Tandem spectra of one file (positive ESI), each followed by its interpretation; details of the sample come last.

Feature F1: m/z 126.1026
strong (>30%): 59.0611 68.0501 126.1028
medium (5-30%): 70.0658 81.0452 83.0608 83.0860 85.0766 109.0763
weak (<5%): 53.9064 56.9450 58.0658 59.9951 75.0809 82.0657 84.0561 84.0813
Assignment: Ion formula C6H12N3+; adduct and structure open. RT = 964 s.
Annotated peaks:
- 126.1028 C6H12N3+ precursor
- 109.0763 C6H9N2+ (loss of NH3)
- 85.0766 C4H9N2+ (loss of C2H3N)
- 84.0813 C5H10N+ (loss of CH2N2)
- 84.0561 C3H6N3+ (loss of C3H6)
- 83.0608 C4H7N2+ (loss of C2H5N)
- 82.0657 C5H8N+ (loss of CH4N2)
- 81.0452 C4H5N2+ (loss of C2H7N)
- 70.0658 C4H8N+ (loss of C2H4N2)
- 68.0501 C4H6N+ (loss of C2H6N2)
- 59.0611 C2H7N2+ (loss of C4H5N)
- 58.0658 C3H8N+ (loss of C3H4N2)

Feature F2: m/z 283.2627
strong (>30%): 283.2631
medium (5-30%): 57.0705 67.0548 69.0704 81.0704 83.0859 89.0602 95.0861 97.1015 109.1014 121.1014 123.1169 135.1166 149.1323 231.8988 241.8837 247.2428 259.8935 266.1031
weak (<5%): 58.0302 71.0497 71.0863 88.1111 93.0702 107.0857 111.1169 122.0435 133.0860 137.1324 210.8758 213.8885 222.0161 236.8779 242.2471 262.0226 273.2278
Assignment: Ion formula C18H35O2+; adduct and structure open. RT = 966 s.
Annotated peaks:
- 283.2631 C18H35O2+ precursor
- 247.2428 C18H31+ (loss of 2 H2O)
- 149.1323 C11H17+
- 137.1324 C10H17+
- 135.1166 C10H15+
- 123.1169 C9H15+
- 121.1014 C9H13+
- 111.1169 C8H15+
- 109.1014 C8H13+
- 107.0857 C8H11+
- 97.1015 C7H13+
- 95.0861 C7H11+
- 93.0702 C7H9+
- 83.0859 C6H11+
- 81.0704 C6H9+
- 71.0863 C5H11+
- 71.0497 C4H7O+
- 69.0704 C5H9+
- 67.0548 C5H7+
- 57.0705 C4H9+

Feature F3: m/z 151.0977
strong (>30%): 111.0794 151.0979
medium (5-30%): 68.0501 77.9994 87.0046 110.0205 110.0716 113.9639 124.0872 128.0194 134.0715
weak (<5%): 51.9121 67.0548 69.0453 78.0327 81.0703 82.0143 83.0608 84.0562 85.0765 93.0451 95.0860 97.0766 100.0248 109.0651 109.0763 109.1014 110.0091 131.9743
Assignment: Ion formula C7H11N4+; adduct and structure open. RT = 966 s.
Annotated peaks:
- 151.0979 C7H11N4+ precursor
- 134.0715 C7H8N3+ (loss of NH3)
- 124.0872 C6H10N3+ (loss of HCN)
- 110.0716 C5H8N3+ (loss of C2H3N)
- 109.0763 C6H9N2+ (loss of CH2N2)
- 83.0608 C4H7N2+ (loss of C3H4N2)
- 69.0453 C3H5N2+ (loss of C4H6N2)
- 68.0501 C4H6N+ (loss of C3H5N3)

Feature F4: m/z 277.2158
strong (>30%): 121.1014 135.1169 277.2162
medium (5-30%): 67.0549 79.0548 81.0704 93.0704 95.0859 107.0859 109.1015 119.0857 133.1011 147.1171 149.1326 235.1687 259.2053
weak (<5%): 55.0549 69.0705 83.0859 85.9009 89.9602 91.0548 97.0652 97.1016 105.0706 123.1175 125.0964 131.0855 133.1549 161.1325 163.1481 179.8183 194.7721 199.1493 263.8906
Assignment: Ion formula C18H29O2+; adduct and structure open. RT = 968 s.
Annotated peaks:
- 277.2162 C18H29O2+ precursor
- 259.2053 C18H27O+ (loss of H2O)
- 199.1493 C15H19+ (loss of C3H10O2)
- 163.1481 C12H19+
- 161.1325 C12H17+
- 149.1326 C11H17+
- 147.1171 C11H15+
- 135.1169 C10H15+
- 133.1011 C10H13+
- 131.0855 C10H11+
- 125.0964 C8H13O+
- 123.1175 C9H15+
- 121.1014 C9H13+
- 119.0857 C9H11+
- 109.1015 C8H13+
- 107.0859 C8H11+
- 105.0706 C8H9+
- 97.1016 C7H13+
- 97.0652 C6H9O+
- 95.0859 C7H11+
- 93.0704 C7H9+
- 91.0548 C7H7+
- 83.0859 C6H11+
- 81.0704 C6H9+
- 79.0548 C6H7+
- 69.0705 C5H9+
- 67.0549 C5H7+
- 55.0549 C4H7+

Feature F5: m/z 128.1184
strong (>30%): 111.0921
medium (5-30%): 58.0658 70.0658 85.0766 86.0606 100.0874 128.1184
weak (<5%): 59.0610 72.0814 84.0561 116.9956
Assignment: Ion formula C6H14N3+; adduct and structure open. RT = 971 s.
Annotated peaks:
- 128.1184 C6H14N3+ precursor
- 111.0921 C6H11N2+ (loss of NH3)
- 100.0874 C4H10N3+ (loss of C2H4)
- 85.0766 C4H9N2+ (loss of C2H5N)
- 84.0561 C3H6N3+ (loss of C3H8)
- 70.0658 C4H8N+ (loss of C2H6N2)
- 58.0658 C3H8N+ (loss of C3H6N2)
Possible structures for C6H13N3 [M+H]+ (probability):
- (2-methyl-1,4,5,6-tetrahydropyrimidin-6-yl)methanamine, CC1=NCCC(CN)N1 0.12
- 3-(3-aminopropylamino)propanenitrile, N#CCCNCCCN 0.06
- none of these 0.82

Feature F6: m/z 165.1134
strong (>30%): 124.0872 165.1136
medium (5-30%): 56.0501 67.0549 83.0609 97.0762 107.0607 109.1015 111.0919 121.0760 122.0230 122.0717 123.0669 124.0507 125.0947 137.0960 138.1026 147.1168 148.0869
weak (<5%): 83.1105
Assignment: Ion formula C8H13N4+; adduct and structure open. Likely class: Organonitrogen compounds. RT = 971 s.
Annotated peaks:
- 165.1136 C8H13N4+ precursor
- 148.0869 C8H10N3+ (loss of NH3)
- 138.1026 C7H12N3+ (loss of HCN)
- 137.0960 C7H11N3+•
- 124.0872 C6H10N3+ (loss of C2H3N)
- 123.0669 C5H7N4+ (loss of C3H6)
- 122.0717 C6H8N3+ (loss of C2H5N)
- 121.0760 C7H9N2+ (loss of CH4N2)
- 111.0919 C6H11N2+ (loss of C2H2N2)
- 107.0607 C6H7N2+ (loss of C2H6N2)
- 97.0762 C5H9N2+ (loss of C3H4N2)
- 83.0609 C4H7N2+ (loss of C4H6N2)
- 67.0549 C5H7+ (loss of C3H6N4)
- 56.0501 C3H6N+

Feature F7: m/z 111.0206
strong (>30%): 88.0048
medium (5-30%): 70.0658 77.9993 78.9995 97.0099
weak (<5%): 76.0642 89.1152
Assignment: No annotation. RT = 971 s

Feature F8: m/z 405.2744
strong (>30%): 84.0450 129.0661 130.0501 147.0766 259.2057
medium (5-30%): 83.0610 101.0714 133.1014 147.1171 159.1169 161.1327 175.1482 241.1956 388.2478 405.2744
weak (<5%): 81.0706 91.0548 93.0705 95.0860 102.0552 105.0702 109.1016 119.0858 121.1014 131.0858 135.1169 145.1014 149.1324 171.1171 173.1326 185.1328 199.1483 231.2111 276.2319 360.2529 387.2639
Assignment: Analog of FA 20:3 amide of glutamine; mass difference -30.0470, -C2H6. Likely C23H36N2O4, observed as [M+H]+. The formula is firmer than the structure. RT = 972 s.
Annotated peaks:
- 405.2744 C23H37N2O4+ precursor
- 276.2319 C18H30NO+
- 259.2057 C18H27O+
- 241.1956 C18H25+
- 175.1482 C13H19+
- 173.1326 C13H17+
- 171.1171 C13H15+
- 161.1327 C12H17+
- 159.1169 C12H15+
- 149.1324 C11H17+
- 147.1171 C11H15+
- 147.0766 C5H11N2O3+
- 145.1014 C11H13+
- 135.1169 C10H15+
- 133.1014 C10H13+
- 131.0858 C10H11+
- 130.0501 C5H8NO3+
- 129.0661 C5H9N2O2+
- 121.1014 C9H13+
- 119.0858 C9H11+
- 109.1016 C8H13+
- 105.0702 C8H9+
- 102.0552 C4H8NO2+
- 101.0714 C4H9N2O+
- 95.0860 C7H11+
- 93.0705 C7H9+
- 91.0548 C7H7+
- 84.0450 C4H6NO+
- 83.0610 C4H7N2+
- 81.0706 C6H9+

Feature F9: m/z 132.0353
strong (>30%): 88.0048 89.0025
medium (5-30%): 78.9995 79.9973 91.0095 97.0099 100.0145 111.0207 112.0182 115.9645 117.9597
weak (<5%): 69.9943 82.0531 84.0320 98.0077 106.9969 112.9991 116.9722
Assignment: No annotation. RT = 973 s

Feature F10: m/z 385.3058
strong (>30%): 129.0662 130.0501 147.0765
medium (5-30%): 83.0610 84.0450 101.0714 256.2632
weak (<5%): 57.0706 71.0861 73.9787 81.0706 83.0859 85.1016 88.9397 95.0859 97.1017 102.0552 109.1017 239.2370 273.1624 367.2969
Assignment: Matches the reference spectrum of Gln-C16:0. Formula C21H40N2O4, ion [M+H]+, structure CCCCCCCCCCCCCCCC(=O)NC(CCC(N)=O)C(=O)O. The spectrum does not place double bonds or branches. RT = 975 s.
Annotated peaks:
- 367.2969 C21H39N2O3+ (loss of H2O)
- 256.2632 C16H34NO+
- 239.2370 C16H31O+
- 147.0765 C5H11N2O3+
- 130.0501 C5H8NO3+
- 129.0662 C5H9N2O2+
- 109.1017 C8H13+
- 102.0552 C4H8NO2+
- 101.0714 C4H9N2O+
- 97.1017 C7H13+
- 95.0859 C7H11+
- 85.1016 C6H13+
- 84.0450 C4H6NO+
- 83.0859 C6H11+
- 83.0610 C4H7N2+
- 81.0706 C6H9+

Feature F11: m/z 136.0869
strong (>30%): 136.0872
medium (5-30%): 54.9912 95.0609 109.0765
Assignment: Ion formula C7H10N3+; adduct and structure open. RT = 975 s.
Annotated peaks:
- 136.0872 C7H10N3+ precursor
- 109.0765 C6H9N2+ (loss of HCN)
- 95.0609 C5H7N2+ (loss of C2H3N)

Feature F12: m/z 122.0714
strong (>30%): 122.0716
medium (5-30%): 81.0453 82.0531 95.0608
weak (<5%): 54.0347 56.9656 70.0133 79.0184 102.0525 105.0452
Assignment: Ion formula C6H8N3+; adduct and structure open. RT = 975 s.
Annotated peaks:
- 122.0716 C6H8N3+ precursor
- 105.0452 C6H5N2+ (loss of NH3)
- 95.0608 C5H7N2+ (loss of HCN)
- 81.0453 C4H5N2+ (loss of C2H3N)
- 54.0347 C3H4N+ (loss of C3H4N2)

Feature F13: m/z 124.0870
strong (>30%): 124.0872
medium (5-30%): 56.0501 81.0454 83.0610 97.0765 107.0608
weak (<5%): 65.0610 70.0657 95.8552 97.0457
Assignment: Ion formula C6H10N3+; adduct and structure open. RT = 976 s.
Annotated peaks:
- 124.0872 C6H10N3+ precursor
- 107.0608 C6H7N2+ (loss of NH3)
- 97.0765 C5H9N2+ (loss of HCN)
- 83.0610 C4H7N2+ (loss of C2H3N)
- 81.0454 C4H5N2+ (loss of C2H5N)
- 70.0657 C4H8N+ (loss of C2H2N2)
- 56.0501 C3H6N+ (loss of C3H4N2)

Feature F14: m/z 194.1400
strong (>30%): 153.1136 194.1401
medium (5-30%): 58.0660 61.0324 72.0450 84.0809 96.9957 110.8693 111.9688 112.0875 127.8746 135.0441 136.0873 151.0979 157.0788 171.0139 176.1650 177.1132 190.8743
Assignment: Ion formula C9H16N5+; adduct and structure open. RT = 980 s.
Annotated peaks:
- 194.1401 C9H16N5+ precursor
- 153.1136 C7H13N4+ (loss of C2H3N)
- 151.0979 C7H11N4+ (loss of C2H5N)
- 136.0873 C7H10N3+ (loss of C2H6N2)
- 112.0875 C5H10N3+ (loss of C4H6N2)
- 84.0809 C5H10N+
- 58.0660 C3H8N+

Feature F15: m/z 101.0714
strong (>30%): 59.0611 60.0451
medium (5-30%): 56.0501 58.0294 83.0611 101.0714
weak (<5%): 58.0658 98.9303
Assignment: Ion formula C4H9N2O+; adduct and structure open. RT = 980 s.
Annotated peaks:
- 101.0714 C4H9N2O+ precursor
- 83.0611 C4H7N2+ (loss of H2O)
- 60.0451 C2H6NO+ (loss of C2H3N)
- 59.0611 C2H7N2+ (loss of C2H2O)
- 58.0294 C2H4NO+ (loss of C2H5N)
- 56.0501 C3H6N+ (loss of CH3NO)

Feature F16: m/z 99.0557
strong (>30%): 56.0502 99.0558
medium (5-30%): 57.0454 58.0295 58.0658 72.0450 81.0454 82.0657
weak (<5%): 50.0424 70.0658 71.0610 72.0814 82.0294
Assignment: Ion formula C4H7N2O+; adduct and structure open. RT = 981 s.
Annotated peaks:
- 99.0558 C4H7N2O+ precursor
- 82.0294 C4H4NO+ (loss of NH3)
- 81.0454 C4H5N2+ (loss of H2O)
- 72.0450 C3H6NO+ (loss of HCN)
- 71.0610 C3H7N2+ (loss of CO)
- 58.0295 C2H4NO+ (loss of C2H3N)
- 57.0454 C2H5N2+ (loss of C2H2O)
- 56.0502 C3H6N+ (loss of HNCO)

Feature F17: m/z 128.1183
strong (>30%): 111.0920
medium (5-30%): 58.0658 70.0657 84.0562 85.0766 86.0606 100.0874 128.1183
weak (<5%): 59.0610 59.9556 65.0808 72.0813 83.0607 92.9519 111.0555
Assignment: Ion formula C6H14N3+; adduct and structure open. RT = 981 s.
Annotated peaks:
- 128.1183 C6H14N3+ precursor
- 111.0920 C6H11N2+ (loss of NH3)
- 100.0874 C4H10N3+ (loss of C2H4)
- 85.0766 C4H9N2+ (loss of C2H5N)
- 84.0562 C3H6N3+ (loss of C3H8)
- 70.0657 C4H8N+ (loss of C2H6N2)
- 58.0658 C3H8N+ (loss of C3H6N2)
Possible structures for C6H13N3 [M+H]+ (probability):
- (2-methyl-1,4,5,6-tetrahydropyrimidin-6-yl)methanamine, CC1=NCCC(CN)N1 0.12
- 3-(3-aminopropylamino)propanenitrile, N#CCCNCCCN 0.06
- none of these 0.82

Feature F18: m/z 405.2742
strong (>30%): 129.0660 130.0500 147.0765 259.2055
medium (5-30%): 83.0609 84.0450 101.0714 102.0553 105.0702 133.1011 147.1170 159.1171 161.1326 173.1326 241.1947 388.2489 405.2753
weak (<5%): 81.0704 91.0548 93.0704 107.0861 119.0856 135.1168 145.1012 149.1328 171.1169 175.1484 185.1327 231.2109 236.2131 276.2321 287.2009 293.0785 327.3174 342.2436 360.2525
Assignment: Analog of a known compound (CCCCCCCCCCCC(=O)NC(CCC(N)=O)C(=O)O); mass difference +76.0313, +C6H4. Ion C23H37N2O4+, neutral C23H36N2O4. The link is tentative. RT = 982 s.
Annotated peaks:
- 405.2753 C23H37N2O4+ precursor
- 388.2489 C23H34NO4+ (loss of NH3)
- 276.2321 C18H30NO+
- 259.2055 C18H27O+
- 185.1327 C14H17+
- 173.1326 C13H17+
- 171.1169 C13H15+
- 161.1326 C12H17+
- 159.1171 C12H15+
- 147.1170 C11H15+
- 147.0765 C5H11N2O3+
- 145.1012 C11H13+
- 133.1011 C10H13+
- 130.0500 C5H8NO3+
- 129.0660 C5H9N2O2+
- 107.0861 C8H11+
- 102.0553 C4H8NO2+
- 101.0714 C4H9N2O+
- 93.0704 C7H9+
- 84.0450 C4H6NO+
- 83.0609 C4H7N2+
- 81.0704 C6H9+

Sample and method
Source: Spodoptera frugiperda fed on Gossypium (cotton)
Instrument: Q Exactive
Preparation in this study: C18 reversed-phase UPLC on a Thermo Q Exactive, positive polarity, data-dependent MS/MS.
Material: larval midgut content
Method: C18 reversed phase UPLC, positive mode, Q Exactive
Title: Massive Cotton pos gutcontent faeces
